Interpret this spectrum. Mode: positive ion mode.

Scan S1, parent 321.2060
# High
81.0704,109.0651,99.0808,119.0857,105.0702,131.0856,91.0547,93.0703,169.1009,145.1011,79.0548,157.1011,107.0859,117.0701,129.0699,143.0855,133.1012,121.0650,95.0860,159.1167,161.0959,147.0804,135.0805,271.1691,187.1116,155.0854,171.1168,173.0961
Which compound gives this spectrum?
C19H29O4+; most likely C19H28O4 as [M+H]+. No structure assigned. Estimated probability 0.84. It comes off at 7.6 min.
Peak assignments: 271.1691: C18H23O2+ (loss of CH6O2); 187.1116: C13H15O+ (loss of C6H14O3); 173.0961: C12H13O+ (loss of C7H16O3); 171.1168: C13H15+ (loss of C6H14O4); 169.1009: C13H13+ (loss of C6H16O4); 161.0959: C11H13O+ (loss of C8H16O3); 159.1167: C12H15+ (loss of C7H14O4); 157.1011: C12H13+ (loss of C7H16O4); 155.0854: C12H11+ (loss of C7H18O4); 147.0804: C10H11O+ (loss of C9H18O3); 145.1011: C11H13+ (loss of C8H16O4); 143.0855: C11H11+ (loss of C8H18O4); 135.0805: C9H11O+ (loss of C10H18O3); 133.1012: C10H13+ (loss of C9H16O4); 131.0856: C10H11+ (loss of C9H18O4); 129.0699: C10H9+ (loss of C9H20O4); 121.0650: C8H9O+; 119.0857: C9H11+; 117.0701: C9H9+; 109.0651: C7H9O+; 107.0859: C8H11+; 105.0702: C8H9+; 99.0808: C6H11O+; 95.0860: C7H11+; 93.0703: C7H9+; 91.0547: C7H7+; 81.0704: C6H9+; 79.0548: C6H7+

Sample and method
Source given for the study: environmental samples
Instrument: Q Exactive
Run details: material: seawater dissolved organic matter; extract: PPL solid-phase extraction
Title: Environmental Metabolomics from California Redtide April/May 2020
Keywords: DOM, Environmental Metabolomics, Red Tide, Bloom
